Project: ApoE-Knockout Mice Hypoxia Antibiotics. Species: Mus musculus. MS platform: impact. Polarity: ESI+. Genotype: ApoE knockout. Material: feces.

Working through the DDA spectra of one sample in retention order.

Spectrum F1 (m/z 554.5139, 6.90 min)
539.5210 ... 260
538.5159 ... 400
536.5012 ... 212
520.5098 ... 292
518.4968 ... 524 = C34H64NO2+ (2 H2O lost)
507.4743 ... 204
506.5000 ... 216
300.2904 ... 404 = C18H38NO2+
284.2972 ... 400 = C18H38NO+
283.2777 ... 360
282.2788 ... 1484 = C18H36NO+
270.2813 ... 288
266.2802 ... 448
265.2722 ... 1293
264.2688 ... 9999 = C18H34N+
256.2623 ... 308
254.2507 ... 648
253.2695 ... 584
252.2699 ... 3474 = C17H34N+
237.2424 ... 344
236.2372 ... 2629 = C16H30N+
224.2360 ... 372
123.1175 ... 428 = C9H15+
121.1018 ... 284
Assignment: C34H68NO4+; most likely C34H67NO4 as [M+H]+. No structure assigned. (p = 0.95)

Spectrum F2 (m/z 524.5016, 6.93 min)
522.5958 ... 720
522.5523 ... 432
521.4231 ... 303
506.4737 ... 303
413.1908 ... 432
382.3103 ... 447
377.2846 ... 475
373.1842 ... 475
284.2848 ... 418
282.2785 ... 533 = C18H36NO+
277.1414 ... 461
275.1758 ... 547
269.2616 ... 980
268.2632 ... 2003 = C17H34NO+
265.2703 ... 562
264.2705 ... 5058 = C18H34N+
256.2624 ... 375
253.2485 ... 605
252.2723 ... 663
251.2553 ... 1830
250.2533 ... 9999 = C17H32N+
240.2822 ... 504
240.2514 ... 648
239.2632 ... 937
239.2236 ... 533
238.2499 ... 994
236.2401 ... 893
233.2289 ... 490
208.2158 ... 547
163.1589 ... 547
161.1076 ... 447
151.1435 ... 432
126.1274 ... 432 = C8H16N+
111.0839 ... 504
93.0664 ... 922
Assignment: Cer 33:1;O2, C33H65NO3, [M+H]+; ceramide by its class-specific fragments.

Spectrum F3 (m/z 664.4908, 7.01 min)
551.3211 ... 936
525.4788 ... 1050
524.4710 ... 2556 = C32H62NO4+
524.3610 ... 708
523.4719 ... 9999 = C33H63O4+
523.3844 ... 571
496.2729 ... 1005
495.2611 ... 867
440.1964 ... 708
408.9756 ... 753
396.3687 ... 731
388.2437 ... 776
368.4008 ... 548
353.2200 ... 867
300.2600 ... 753
299.2606 ... 1689 = C18H35O3+
290.2800 ... 1027
279.2372 ... 708
268.2626 ... 1484 = C17H34NO+
264.2623 ... 525
252.2638 ... 639
251.2531 ... 776
250.2649 ... 594
225.2234 ... 1210 = C15H29O+
217.1556 ... 594
207.2122 ... 525 = C15H27+
204.1384 ... 753 = C13H18NO+
184.0738 ... 1324 = C5H15NO4P+
165.1694 ... 685
157.1205 ... 571
151.1459 ... 890
137.1344 ... 1141
133.0868 ... 708
123.1159 ... 594 = C9H15+
111.1112 ... 776
109.1014 ... 616 = C8H13+
Assignment: The ion is C35H71NO8P+. Likely class: Glycerophospholipids. (p = 0.99)

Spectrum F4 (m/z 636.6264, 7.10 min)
620.6378 ... 500
400.2594 ... 738
368.4120 ... 857
355.1812 ... 547
354.3735 ... 595 = C23H48NO+
301.2179 ... 595
282.2794 ... 1833 = C18H36NO+
280.2897 ... 809
280.2563 ... 714
278.2830 ... 1166 = C19H36N+
270.0989 ... 714
268.2638 ... 1142 = C17H34NO+
266.2791 ... 690
265.2711 ... 3237
264.2675 ... 9999 = C18H34N+
254.2816 ... 619
252.2701 ... 571 = C17H34N+
250.2499 ... 1595
238.2572 ... 1238
237.2359 ... 762
236.2420 ... 1999
219.1514 ... 714
163.1588 ... 714
155.0165 ... 1000
137.0912 ... 666
126.1252 ... 785
125.0985 ... 738
123.1180 ... 619 = C9H15+
109.0963 ... 881
Assignment: ceramide; Cer 18:1;O2/23:0; C41H81NO3; [M+H]+.

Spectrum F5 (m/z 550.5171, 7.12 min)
547.4282 ... 351
533.5096 ... 397
532.5076 ... 351
429.9743 ... 519
311.2771 ... 534
282.2779 ... 321
281.2663 ... 305
269.2555 ... 504
268.2626 ... 2290 = C17H34NO+
268.2238 ... 1084
265.2740 ... 504
264.2670 ... 3711
252.2713 ... 1283
251.2545 ... 1008
250.2533 ... 9999 = C17H32N+
239.2569 ... 321
238.2513 ... 1572
237.2436 ... 458
236.2831 ... 519
233.2198 ... 458
197.1886 ... 489
191.1814 ... 534 = C14H23+
181.8072 ... 519
157.1013 ... 702 = C12H13+
137.1305 ... 611
135.1184 ... 595
121.0974 ... 458
109.1055 ... 626
95.0801 ... 550
81.0715 ... 779
Assignment: Fragments are those of a ceramide. Mass fits Cer 35:2;O2, C35H67NO3, as [M+H]+. Only the total of carbons and double bonds is known.

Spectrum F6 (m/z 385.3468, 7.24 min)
385.3437 ... 1691 = C27H45O+ precursor
329.2863 ... 1023 = C23H37O+ (C4H8 lost)
271.2325 ... 881
257.2234 ... 809
243.2080 ... 976
241.1945 ... 1190 = C18H25+
230.2036 ... 857
219.1720 ... 881
214.1626 ... 833
214.1331 ... 1047
201.1608 ... 1691
200.1563 ... 881
199.1475 ... 881 = C15H19+
191.1776 ... 809
191.1411 ... 833
188.1171 ... 881
179.1767 ... 809
173.1337 ... 1119 = C13H17+
161.1294 ... 1405
159.1194 ... 1380
149.1315 ... 1333
147.1171 ... 1952 = C11H15+
145.0993 ... 785
135.1160 ... 3142 = C10H15+
123.0837 ... 1809
110.0704 ... 857
109.0988 ... 1238
109.0647 ... 9999 = C7H9O+
107.0870 ... 2142 = C8H11+
106.0515 ... 809
105.0698 ... 1476 = C8H9+
97.0658 ... 2905 = C6H9O+
95.0861 ... 1738 = C7H11+
93.0710 ... 857 = C7H9+
91.0582 ... 1142
83.0867 ... 881 = C6H11+
Assignment: The ion is C27H45O+. Likely class: Steroids and steroid derivatives. (p = 0.99)
